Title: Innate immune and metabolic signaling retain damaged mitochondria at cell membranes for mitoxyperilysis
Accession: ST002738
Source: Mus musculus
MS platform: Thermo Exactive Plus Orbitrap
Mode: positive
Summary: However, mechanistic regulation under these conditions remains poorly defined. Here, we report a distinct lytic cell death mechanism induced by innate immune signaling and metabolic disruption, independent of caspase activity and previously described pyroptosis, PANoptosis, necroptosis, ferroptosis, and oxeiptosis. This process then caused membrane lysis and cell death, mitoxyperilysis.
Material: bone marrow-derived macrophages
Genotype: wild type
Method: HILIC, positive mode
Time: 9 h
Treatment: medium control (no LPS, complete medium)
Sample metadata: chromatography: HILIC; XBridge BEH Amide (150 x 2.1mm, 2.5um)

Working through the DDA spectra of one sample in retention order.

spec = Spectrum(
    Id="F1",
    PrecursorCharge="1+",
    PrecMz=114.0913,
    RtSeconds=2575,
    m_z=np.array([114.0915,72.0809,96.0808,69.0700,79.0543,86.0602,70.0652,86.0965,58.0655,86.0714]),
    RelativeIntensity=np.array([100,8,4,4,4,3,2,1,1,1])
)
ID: Composition C6H12NO+; not identified further.
Peak assignments: 114.0915 C6H12NO+ precursor | 96.0808 C6H10N+ (H2O lost) | 86.0965 C5H12N+ (CO lost) | 86.0602 C4H8NO+ (C2H4 lost) | 79.0543 C6H7+ (H2O + NH3 lost) | 72.0809 C4H10N+ (C2H2O lost) | 70.0652 C4H8N+ (C2H4O lost) | 69.0700 C5H9+ (CH3NO lost) | 58.0655 C3H8N+ (C3H4O lost)

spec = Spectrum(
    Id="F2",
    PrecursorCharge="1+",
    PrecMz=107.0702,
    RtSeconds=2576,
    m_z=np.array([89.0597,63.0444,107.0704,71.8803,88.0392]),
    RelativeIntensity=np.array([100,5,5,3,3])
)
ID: Composition C4H11O3+; not identified further.
Structure candidates for C4H10O3 [M+H]+, most likely first: Diethylene glycol, OCCOCCO (6%) | 1,2,4-Butanetriol, OCCC(O)CO (6%) | not listed (88%)
Peak assignments: 107.0704 C4H11O3+ precursor | 89.0597 C4H9O2+ (H2O lost) | 63.0444 C2H7O2+ (C2H4O lost)

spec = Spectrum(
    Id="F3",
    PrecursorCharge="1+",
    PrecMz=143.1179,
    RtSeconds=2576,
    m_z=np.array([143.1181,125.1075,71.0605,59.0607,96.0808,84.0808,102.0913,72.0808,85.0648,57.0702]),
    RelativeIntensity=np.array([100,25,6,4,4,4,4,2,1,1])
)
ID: Composition C7H15N2O+; not identified further.
Peak assignments: 143.1181 C7H15N2O+ precursor | 125.1075 C7H13N2+ (H2O lost) | 102.0913 C5H12NO+ (C2H3N lost) | 96.0808 C6H10N+ (CH5NO lost) | 85.0648 C5H9O+ (C2H6N2 lost) | 84.0808 C5H10N+ (C2H5NO lost) | 72.0808 C4H10N+ (C3H5NO lost) | 71.0605 C3H7N2+ (C4H8O lost) | 59.0607 C2H7N2+ (C5H8O lost) | 57.0702 C4H9+ (C3H6N2O lost)

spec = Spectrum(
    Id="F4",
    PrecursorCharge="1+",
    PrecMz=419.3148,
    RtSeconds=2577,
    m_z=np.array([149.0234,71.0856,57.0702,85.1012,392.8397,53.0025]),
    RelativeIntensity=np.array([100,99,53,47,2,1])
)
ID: Precursor ion composition C26H43O4+; no structure assigned.
Peak assignments: 149.0234 C8H5O3+ | 85.1012 C6H13+ | 71.0856 C5H11+ | 57.0702 C4H9+

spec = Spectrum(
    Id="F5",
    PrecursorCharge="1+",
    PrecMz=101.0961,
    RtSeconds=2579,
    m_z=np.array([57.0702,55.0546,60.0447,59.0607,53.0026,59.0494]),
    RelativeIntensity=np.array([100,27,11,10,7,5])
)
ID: Ion C6H13O+, likely [M+H]+ of C6H12O; structure open.
Structure candidates, most likely first: n-Butyl vinyl ether, C=COCCCC as [M+H]+ (16%) | 2-Butoxyethanol, CCCCOCCO as [M+H-H2O]+ (4%) | 1-ethenoxy-2-methylpropane, C=COCC(C)C as [M+H]+ (4%) | 3-methylpentanal, CCC(C)CC=O as [M+H]+ (3%) | 3,3-Dimethylbutyraldehyde, CC(C)(C)CC=O as [M+H]+ (3%) | not listed (70%)
Peak assignments: 59.0494 C3H7O+ (C3H6 lost) | 57.0702 C4H9+ (C2H4O lost) | 55.0546 C4H7+ (C2H6O lost)

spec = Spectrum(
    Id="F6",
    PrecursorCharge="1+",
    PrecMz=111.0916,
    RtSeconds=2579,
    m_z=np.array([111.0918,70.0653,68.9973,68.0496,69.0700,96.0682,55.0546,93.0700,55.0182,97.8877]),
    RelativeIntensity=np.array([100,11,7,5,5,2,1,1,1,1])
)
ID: Composition C6H11N2+; not identified further.
Peak assignments: 111.0918 C6H11N2+ precursor | 70.0653 C4H8N+ (C2H3N lost) | 69.0700 C5H9+ (CH2N2 lost) | 68.0496 C4H6N+ (C2H5N lost) | 55.0546 C4H7+ (C2H4N2 lost)

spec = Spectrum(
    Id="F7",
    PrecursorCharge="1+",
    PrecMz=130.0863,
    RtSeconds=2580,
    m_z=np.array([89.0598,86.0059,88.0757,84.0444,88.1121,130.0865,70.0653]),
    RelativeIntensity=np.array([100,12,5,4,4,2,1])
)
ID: Composition C6H12NO2+; not identified further.
Peak assignments: 130.0865 C6H12NO2+ precursor | 89.0598 C4H9O2+ (C2H3N lost) | 88.0757 C4H10NO+ (C2H2O lost) | 84.0444 C4H6NO+ (C2H6O lost)

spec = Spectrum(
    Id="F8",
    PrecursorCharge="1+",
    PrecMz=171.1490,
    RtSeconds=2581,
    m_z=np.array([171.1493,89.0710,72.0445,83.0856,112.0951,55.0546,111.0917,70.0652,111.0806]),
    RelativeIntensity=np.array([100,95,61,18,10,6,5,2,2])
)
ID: Ion C9H19N2O+, likely [M+H]+ of C9H18N2O; structure open.
Structure candidates for C9H18N2O [M+H]+, most likely first: 3-Cyclohexyl-1,1-dimethylurea, CN(C)C(=O)NC1CCCCC1 (28%) | not listed (72%)
Peak assignments: 171.1493 C9H19N2O+ precursor | 111.0917 C6H11N2+ (C3H8O lost) | 89.0710 C3H9N2O+ (C6H10 lost) | 83.0856 C6H11+ (C3H8N2O lost) | 72.0445 C3H6NO+ (C6H13N lost) | 55.0546 C4H7+ (C5H12N2O lost)

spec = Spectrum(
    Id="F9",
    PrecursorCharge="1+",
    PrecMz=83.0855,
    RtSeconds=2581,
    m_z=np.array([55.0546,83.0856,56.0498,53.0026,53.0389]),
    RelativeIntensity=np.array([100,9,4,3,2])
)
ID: Composition C6H11+; not identified further.
Peak assignments: 83.0856 C6H11+ precursor | 55.0546 C4H7+ (C2H4 lost)

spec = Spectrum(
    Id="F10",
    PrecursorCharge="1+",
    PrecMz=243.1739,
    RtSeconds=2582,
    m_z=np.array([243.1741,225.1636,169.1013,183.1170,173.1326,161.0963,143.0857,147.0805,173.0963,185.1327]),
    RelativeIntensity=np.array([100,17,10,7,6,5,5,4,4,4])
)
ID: Composition C17H23O+; not identified further.
Structure candidates, most likely first: falcarindiol, C=CC(O)C#CC#CC(O)C=CCCCCCCC as [M+H-H2O]+ (8%) | 1,1,4a,6-tetramethyl-2,3,4,9a-tetrahydrofluoren-9-one, Cc1ccc2c(c1)C1(C)CCCC(C)(C)C1C2=O as [M+H]+ (5%) | not listed (87%)
Peak assignments: 243.1741 C17H23O+ precursor | 225.1636 C17H21+ (H2O lost) | 185.1327 C14H17+ (C3H6O lost) | 183.1170 C14H15+ (C3H8O lost) | 173.1326 C13H17+ (C4H6O lost) | 173.0963 C12H13O+ (C5H10 lost) | 169.1013 C13H13+ (C4H10O lost) | 161.0963 C11H13O+ (C6H10 lost) | 147.0805 C10H11O+ (C7H12 lost) | 143.0857 C11H11+ (C6H12O lost)

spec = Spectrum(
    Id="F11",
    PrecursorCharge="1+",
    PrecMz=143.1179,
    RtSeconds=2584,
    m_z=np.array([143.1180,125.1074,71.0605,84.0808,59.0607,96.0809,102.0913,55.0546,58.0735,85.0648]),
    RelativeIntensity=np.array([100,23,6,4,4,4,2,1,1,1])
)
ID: Composition C7H15N2O+; not identified further.
Peak assignments: 143.1180 C7H15N2O+ precursor | 125.1074 C7H13N2+ (H2O lost) | 102.0913 C5H12NO+ (C2H3N lost) | 96.0809 C6H10N+ (CH5NO lost) | 85.0648 C5H9O+ (C2H6N2 lost) | 84.0808 C5H10N+ (C2H5NO lost) | 71.0605 C3H7N2+ (C4H8O lost) | 59.0607 C2H7N2+ (C5H8O lost) | 55.0546 C4H7+ (C3H8N2O lost)

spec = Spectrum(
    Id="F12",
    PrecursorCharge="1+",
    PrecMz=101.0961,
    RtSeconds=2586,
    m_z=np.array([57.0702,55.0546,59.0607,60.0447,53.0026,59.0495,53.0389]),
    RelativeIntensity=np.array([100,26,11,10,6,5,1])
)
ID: Ion C6H13O+, likely [M+H]+ of C6H12O; structure open.
Structure candidates, most likely first: n-Butyl vinyl ether, C=COCCCC as [M+H]+ (16%) | 2-Butoxyethanol, CCCCOCCO as [M+H-H2O]+ (4%) | 1-ethenoxy-2-methylpropane, C=COCC(C)C as [M+H]+ (4%) | 3-methylpentanal, CCC(C)CC=O as [M+H]+ (3%) | 3,3-Dimethylbutyraldehyde, CC(C)(C)CC=O as [M+H]+ (3%) | not listed (70%)
Peak assignments: 59.0495 C3H7O+ (C3H6 lost) | 57.0702 C4H9+ (C2H4O lost) | 55.0546 C4H7+ (C2H6O lost)

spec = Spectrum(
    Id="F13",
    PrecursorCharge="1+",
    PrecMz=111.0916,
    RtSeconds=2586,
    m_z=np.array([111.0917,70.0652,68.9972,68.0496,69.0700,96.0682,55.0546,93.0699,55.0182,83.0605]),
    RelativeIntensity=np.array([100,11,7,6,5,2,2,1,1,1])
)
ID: Composition C6H11N2+; not identified further.
Peak assignments: 111.0917 C6H11N2+ precursor | 83.0605 C4H7N2+ (C2H4 lost) | 70.0652 C4H8N+ (C2H3N lost) | 69.0700 C5H9+ (CH2N2 lost) | 68.0496 C4H6N+ (C2H5N lost) | 55.0546 C4H7+ (C2H4N2 lost)

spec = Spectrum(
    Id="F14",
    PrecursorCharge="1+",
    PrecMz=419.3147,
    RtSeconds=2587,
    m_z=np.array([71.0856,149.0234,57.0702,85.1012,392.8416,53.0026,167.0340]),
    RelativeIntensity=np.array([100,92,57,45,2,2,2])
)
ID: Precursor ion composition C26H43O4+; no structure assigned.
Peak assignments: 149.0234 C8H5O3+ | 85.1012 C6H13+ | 71.0856 C5H11+ | 57.0702 C4H9+

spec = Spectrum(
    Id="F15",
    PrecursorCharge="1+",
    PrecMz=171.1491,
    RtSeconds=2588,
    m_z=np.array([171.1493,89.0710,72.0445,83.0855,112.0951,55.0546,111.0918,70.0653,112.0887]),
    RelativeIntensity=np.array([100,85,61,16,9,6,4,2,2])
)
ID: Ion C9H19N2O+, likely [M+H]+ of C9H18N2O; structure open.
Structure candidates for C9H18N2O [M+H]+, most likely first: 3-Cyclohexyl-1,1-dimethylurea, CN(C)C(=O)NC1CCCCC1 (28%) | not listed (72%)
Peak assignments: 171.1493 C9H19N2O+ precursor | 111.0918 C6H11N2+ (C3H8O lost) | 89.0710 C3H9N2O+ (C6H10 lost) | 83.0855 C6H11+ (C3H8N2O lost) | 72.0445 C3H6NO+ (C6H13N lost) | 55.0546 C4H7+ (C5H12N2O lost)

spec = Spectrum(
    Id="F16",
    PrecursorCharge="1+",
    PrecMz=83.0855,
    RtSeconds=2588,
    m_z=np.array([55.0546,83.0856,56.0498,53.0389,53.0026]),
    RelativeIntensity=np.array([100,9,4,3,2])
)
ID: Composition C6H11+; not identified further.
Peak assignments: 83.0856 C6H11+ precursor | 55.0546 C4H7+ (C2H4 lost)

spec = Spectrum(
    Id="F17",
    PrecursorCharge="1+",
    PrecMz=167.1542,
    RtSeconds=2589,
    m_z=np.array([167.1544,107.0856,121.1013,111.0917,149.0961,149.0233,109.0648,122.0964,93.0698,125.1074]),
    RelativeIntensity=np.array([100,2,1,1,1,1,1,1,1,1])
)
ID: Composition C10H19N2+; not identified further.
Peak assignments: 167.1544 C10H19N2+ precursor | 125.1074 C7H13N2+ (C3H6 lost) | 122.0964 C8H12N+ (C2H7N lost) | 121.1013 C9H13+ (CH6N2 lost) | 111.0917 C6H11N2+ (C4H8 lost) | 107.0856 C8H11+ (C2H8N2 lost) | 93.0698 C7H9+ (C3H10N2 lost)

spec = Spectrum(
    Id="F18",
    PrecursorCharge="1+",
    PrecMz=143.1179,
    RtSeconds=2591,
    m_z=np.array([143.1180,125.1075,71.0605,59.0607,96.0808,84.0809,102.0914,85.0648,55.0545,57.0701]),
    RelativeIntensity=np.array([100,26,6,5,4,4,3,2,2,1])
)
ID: Composition C7H15N2O+; not identified further.
Peak assignments: 143.1180 C7H15N2O+ precursor | 125.1075 C7H13N2+ (H2O lost) | 102.0914 C5H12NO+ (C2H3N lost) | 96.0808 C6H10N+ (CH5NO lost) | 85.0648 C5H9O+ (C2H6N2 lost) | 84.0809 C5H10N+ (C2H5NO lost) | 71.0605 C3H7N2+ (C4H8O lost) | 59.0607 C2H7N2+ (C5H8O lost) | 57.0701 C4H9+ (C3H6N2O lost) | 55.0545 C4H7+ (C3H8N2O lost)

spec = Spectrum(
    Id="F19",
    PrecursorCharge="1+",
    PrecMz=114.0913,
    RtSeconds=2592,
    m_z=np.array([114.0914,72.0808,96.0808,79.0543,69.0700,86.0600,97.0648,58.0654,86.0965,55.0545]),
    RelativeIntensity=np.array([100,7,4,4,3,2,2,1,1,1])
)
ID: Composition C6H12NO+; not identified further.
Peak assignments: 114.0914 C6H12NO+ precursor | 97.0648 C6H9O+ (NH3 lost) | 96.0808 C6H10N+ (H2O lost) | 86.0965 C5H12N+ (CO lost) | 86.0600 C4H8NO+ (C2H4 lost) | 79.0543 C6H7+ (H2O + NH3 lost) | 72.0808 C4H10N+ (C2H2O lost) | 69.0700 C5H9+ (CH3NO lost) | 58.0654 C3H8N+ (C3H4O lost) | 55.0545 C4H7+ (C2H5NO lost)

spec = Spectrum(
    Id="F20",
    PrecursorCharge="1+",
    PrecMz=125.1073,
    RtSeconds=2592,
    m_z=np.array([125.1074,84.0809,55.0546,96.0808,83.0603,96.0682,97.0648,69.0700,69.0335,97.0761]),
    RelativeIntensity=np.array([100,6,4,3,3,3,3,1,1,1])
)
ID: Composition C7H13N2+; not identified further.
Peak assignments: 125.1074 C7H13N2+ precursor | 97.0761 C5H9N2+ (C2H4 lost) | 96.0808 C6H10N+ (CH3N lost) | 84.0809 C5H10N+ (C2H3N lost) | 83.0603 C4H7N2+ (C3H6 lost) | 69.0700 C5H9+ (C2H4N2 lost) | 55.0546 C4H7+ (C3H6N2 lost)

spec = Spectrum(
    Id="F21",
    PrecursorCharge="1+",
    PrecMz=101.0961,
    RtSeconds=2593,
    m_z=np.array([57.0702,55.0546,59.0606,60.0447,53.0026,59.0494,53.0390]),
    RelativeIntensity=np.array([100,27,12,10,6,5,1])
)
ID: Ion C6H13O+, likely [M+H]+ of C6H12O; structure open. Class: Organooxygen compounds.
Structure candidates, most likely first: n-Butyl vinyl ether, C=COCCCC as [M+H]+ (16%) | 2-Butoxyethanol, CCCCOCCO as [M+H-H2O]+ (4%) | 1-ethenoxy-2-methylpropane, C=COCC(C)C as [M+H]+ (4%) | 3-methylpentanal, CCC(C)CC=O as [M+H]+ (3%) | 3,3-Dimethylbutyraldehyde, CC(C)(C)CC=O as [M+H]+ (3%) | not listed (70%)
Peak assignments: 59.0494 C3H7O+ (C3H6 lost) | 57.0702 C4H9+ (C2H4O lost) | 55.0546 C4H7+ (C2H6O lost)

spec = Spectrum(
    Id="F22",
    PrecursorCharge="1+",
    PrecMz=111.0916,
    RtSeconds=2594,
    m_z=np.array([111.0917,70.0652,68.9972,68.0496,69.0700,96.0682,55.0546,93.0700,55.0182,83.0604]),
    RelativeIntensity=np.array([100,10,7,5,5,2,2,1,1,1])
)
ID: Composition C6H11N2+; not identified further.
Peak assignments: 111.0917 C6H11N2+ precursor | 83.0604 C4H7N2+ (C2H4 lost) | 70.0652 C4H8N+ (C2H3N lost) | 69.0700 C5H9+ (CH2N2 lost) | 68.0496 C4H6N+ (C2H5N lost) | 55.0546 C4H7+ (C2H4N2 lost)

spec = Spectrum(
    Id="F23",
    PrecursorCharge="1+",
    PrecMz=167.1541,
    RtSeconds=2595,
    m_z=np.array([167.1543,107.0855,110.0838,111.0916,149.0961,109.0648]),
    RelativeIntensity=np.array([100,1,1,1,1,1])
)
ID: Composition C10H19N2+; not identified further.
Peak assignments: 167.1543 C10H19N2+ precursor | 111.0916 C6H11N2+ (C4H8 lost) | 107.0855 C8H11+ (C2H8N2 lost)

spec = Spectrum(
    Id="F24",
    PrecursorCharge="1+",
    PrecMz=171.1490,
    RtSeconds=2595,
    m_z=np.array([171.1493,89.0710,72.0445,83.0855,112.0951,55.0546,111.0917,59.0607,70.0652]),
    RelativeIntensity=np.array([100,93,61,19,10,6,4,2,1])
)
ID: Ion C9H19N2O+, likely [M+H]+ of C9H18N2O; structure open.
Structure candidates for C9H18N2O [M+H]+, most likely first: 3-Cyclohexyl-1,1-dimethylurea, CN(C)C(=O)NC1CCCCC1 (28%) | not listed (72%)
Peak assignments: 171.1493 C9H19N2O+ precursor | 111.0917 C6H11N2+ (C3H8O lost) | 89.0710 C3H9N2O+ (C6H10 lost) | 83.0855 C6H11+ (C3H8N2O lost) | 72.0445 C3H6NO+ (C6H13N lost) | 55.0546 C4H7+ (C5H12N2O lost)

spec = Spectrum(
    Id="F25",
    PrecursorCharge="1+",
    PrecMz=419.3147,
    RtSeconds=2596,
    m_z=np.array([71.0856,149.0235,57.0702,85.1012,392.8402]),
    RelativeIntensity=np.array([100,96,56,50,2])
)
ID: Precursor ion composition C26H43O4+; no structure assigned.
Peak assignments: 149.0235 C8H5O3+ | 85.1012 C6H13+ | 71.0856 C5H11+ | 57.0702 C4H9+

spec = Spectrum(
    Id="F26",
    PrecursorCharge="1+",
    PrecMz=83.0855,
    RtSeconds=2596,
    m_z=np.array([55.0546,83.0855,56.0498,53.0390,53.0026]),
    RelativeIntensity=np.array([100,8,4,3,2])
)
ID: Composition C6H11+; not identified further.
Peak assignments: 83.0855 C6H11+ precursor | 55.0546 C4H7+ (C2H4 lost)

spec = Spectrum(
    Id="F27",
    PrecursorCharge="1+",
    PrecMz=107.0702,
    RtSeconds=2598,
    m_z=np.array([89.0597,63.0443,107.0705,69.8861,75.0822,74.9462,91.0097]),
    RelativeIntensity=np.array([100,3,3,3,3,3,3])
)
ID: Ion C4H11O3+, likely [M+H]+ of C4H10O3; structure open.
Structure candidates for C4H10O3 [M+H]+, most likely first: Diethylene glycol, OCCOCCO (30%) | 1,2,4-Butanetriol, OCCC(O)CO (20%) | 3-methoxypropane-1,2-diol, COCC(O)CO (9%) | 1-Deoxy-threitol, CC(O)C(O)CO (9%) | not listed (32%)
Peak assignments: 107.0705 C4H11O3+ precursor | 89.0597 C4H9O2+ (H2O lost)

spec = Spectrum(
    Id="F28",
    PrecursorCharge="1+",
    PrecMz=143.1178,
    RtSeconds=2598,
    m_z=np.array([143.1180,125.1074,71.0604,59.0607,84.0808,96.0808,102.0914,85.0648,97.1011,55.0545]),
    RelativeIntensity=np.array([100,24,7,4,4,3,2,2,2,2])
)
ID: Composition C7H15N2O+; not identified further.
Peak assignments: 143.1180 C7H15N2O+ precursor | 125.1074 C7H13N2+ (H2O lost) | 102.0914 C5H12NO+ (C2H3N lost) | 96.0808 C6H10N+ (CH5NO lost) | 85.0648 C5H9O+ (C2H6N2 lost) | 84.0808 C5H10N+ (C2H5NO lost) | 71.0604 C3H7N2+ (C4H8O lost) | 59.0607 C2H7N2+ (C5H8O lost) | 55.0545 C4H7+ (C3H8N2O lost)

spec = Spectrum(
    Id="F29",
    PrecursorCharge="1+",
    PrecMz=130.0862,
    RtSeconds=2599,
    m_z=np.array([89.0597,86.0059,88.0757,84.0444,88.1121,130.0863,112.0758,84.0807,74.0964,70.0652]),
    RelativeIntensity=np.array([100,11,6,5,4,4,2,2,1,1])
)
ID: Composition C6H12NO2+; not identified further.
Peak assignments: 130.0863 C6H12NO2+ precursor | 89.0597 C4H9O2+ (C2H3N lost) | 88.0757 C4H10NO+ (C2H2O lost) | 84.0444 C4H6NO+ (C2H6O lost)

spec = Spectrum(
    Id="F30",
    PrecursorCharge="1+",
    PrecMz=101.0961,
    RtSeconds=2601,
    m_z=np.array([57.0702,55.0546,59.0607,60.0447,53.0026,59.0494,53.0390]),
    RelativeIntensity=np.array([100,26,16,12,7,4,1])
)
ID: Ion C6H13O+, likely [M+H]+ of C6H12O; structure open.
Structure candidates, most likely first: n-Butyl vinyl ether, C=COCCCC as [M+H]+ (16%) | 2-Butoxyethanol, CCCCOCCO as [M+H-H2O]+ (4%) | 1-ethenoxy-2-methylpropane, C=COCC(C)C as [M+H]+ (4%) | 3-methylpentanal, CCC(C)CC=O as [M+H]+ (3%) | 3,3-Dimethylbutyraldehyde, CC(C)(C)CC=O as [M+H]+ (3%) | not listed (70%)
Peak assignments: 59.0494 C3H7O+ (C3H6 lost) | 57.0702 C4H9+ (C2H4O lost) | 55.0546 C4H7+ (C2H6O lost)

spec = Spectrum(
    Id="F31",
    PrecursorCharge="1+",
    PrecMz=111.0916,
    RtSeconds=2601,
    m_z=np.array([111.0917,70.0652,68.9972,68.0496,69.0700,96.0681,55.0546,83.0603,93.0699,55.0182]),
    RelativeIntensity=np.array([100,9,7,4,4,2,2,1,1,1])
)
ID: Composition C6H11N2+; not identified further.
Peak assignments: 111.0917 C6H11N2+ precursor | 83.0603 C4H7N2+ (C2H4 lost) | 70.0652 C4H8N+ (C2H3N lost) | 69.0700 C5H9+ (CH2N2 lost) | 68.0496 C4H6N+ (C2H5N lost) | 55.0546 C4H7+ (C2H4N2 lost)

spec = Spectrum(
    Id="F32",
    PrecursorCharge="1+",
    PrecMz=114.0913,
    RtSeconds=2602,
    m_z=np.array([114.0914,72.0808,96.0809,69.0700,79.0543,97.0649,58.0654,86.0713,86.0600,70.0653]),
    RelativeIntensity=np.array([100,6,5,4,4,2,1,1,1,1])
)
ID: Composition C6H12NO+; not identified further.
Peak assignments: 114.0914 C6H12NO+ precursor | 97.0649 C6H9O+ (NH3 lost) | 96.0809 C6H10N+ (H2O lost) | 86.0600 C4H8NO+ (C2H4 lost) | 79.0543 C6H7+ (H2O + NH3 lost) | 72.0808 C4H10N+ (C2H2O lost) | 70.0653 C4H8N+ (C2H4O lost) | 69.0700 C5H9+ (CH3NO lost) | 58.0654 C3H8N+ (C3H4O lost)

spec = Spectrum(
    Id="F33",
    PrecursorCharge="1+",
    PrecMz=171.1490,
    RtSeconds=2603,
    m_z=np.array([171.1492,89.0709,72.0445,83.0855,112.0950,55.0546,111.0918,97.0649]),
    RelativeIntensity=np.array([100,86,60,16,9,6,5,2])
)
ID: Ion C9H19N2O+, likely [M+H]+ of C9H18N2O; structure open.
Structure candidates for C9H18N2O [M+H]+, most likely first: 3-Cyclohexyl-1,1-dimethylurea, CN(C)C(=O)NC1CCCCC1 (28%) | not listed (72%)
Peak assignments: 171.1492 C9H19N2O+ precursor | 111.0918 C6H11N2+ (C3H8O lost) | 89.0709 C3H9N2O+ (C6H10 lost) | 83.0855 C6H11+ (C3H8N2O lost) | 72.0445 C3H6NO+ (C6H13N lost) | 55.0546 C4H7+ (C5H12N2O lost)

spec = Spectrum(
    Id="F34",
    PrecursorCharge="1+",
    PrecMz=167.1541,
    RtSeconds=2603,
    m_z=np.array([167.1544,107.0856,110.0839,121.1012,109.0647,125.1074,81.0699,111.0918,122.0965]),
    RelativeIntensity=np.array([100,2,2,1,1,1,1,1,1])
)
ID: Composition C10H19N2+; not identified further.
Peak assignments: 167.1544 C10H19N2+ precursor | 125.1074 C7H13N2+ (C3H6 lost) | 122.0965 C8H12N+ (C2H7N lost) | 121.1012 C9H13+ (CH6N2 lost) | 111.0918 C6H11N2+ (C4H8 lost) | 107.0856 C8H11+ (C2H8N2 lost) | 81.0699 C6H9+ (C4H10N2 lost)

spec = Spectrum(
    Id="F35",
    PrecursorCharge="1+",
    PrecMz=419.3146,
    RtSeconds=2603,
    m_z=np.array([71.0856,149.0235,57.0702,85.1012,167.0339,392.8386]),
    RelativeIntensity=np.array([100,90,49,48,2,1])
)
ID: The ion is best explained as C26H43O4+.
Peak assignments: 149.0235 C8H5O3+ | 85.1012 C6H13+ | 71.0856 C5H11+ | 57.0702 C4H9+

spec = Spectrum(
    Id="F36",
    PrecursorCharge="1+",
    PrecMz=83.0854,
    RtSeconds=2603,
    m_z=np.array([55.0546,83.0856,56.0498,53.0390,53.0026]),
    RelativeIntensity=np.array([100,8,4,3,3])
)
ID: Composition C6H11+; not identified further.
Peak assignments: 83.0856 C6H11+ precursor | 55.0546 C4H7+ (C2H4 lost)

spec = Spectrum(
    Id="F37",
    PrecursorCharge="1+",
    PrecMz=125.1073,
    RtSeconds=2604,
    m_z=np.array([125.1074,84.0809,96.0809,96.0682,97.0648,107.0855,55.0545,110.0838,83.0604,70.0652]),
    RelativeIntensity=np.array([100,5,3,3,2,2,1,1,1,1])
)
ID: Composition C7H13N2+; not identified further.
Peak assignments: 125.1074 C7H13N2+ precursor | 96.0809 C6H10N+ (CH3N lost) | 84.0809 C5H10N+ (C2H3N lost) | 83.0604 C4H7N2+ (C3H6 lost) | 70.0652 C4H8N+ (C3H5N lost) | 55.0545 C4H7+ (C3H6N2 lost)

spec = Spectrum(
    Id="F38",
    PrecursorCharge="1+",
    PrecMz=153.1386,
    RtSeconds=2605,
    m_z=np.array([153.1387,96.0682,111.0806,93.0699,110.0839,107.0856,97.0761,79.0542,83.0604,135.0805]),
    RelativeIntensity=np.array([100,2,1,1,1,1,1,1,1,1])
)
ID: Composition C9H17N2+; not identified further.
Peak assignments: 153.1387 C9H17N2+ precursor | 107.0856 C8H11+ (CH6N2 lost) | 97.0761 C5H9N2+ (C4H8 lost) | 93.0699 C7H9+ (C2H8N2 lost) | 83.0604 C4H7N2+ (C5H10 lost) | 79.0542 C6H7+ (C3H10N2 lost)
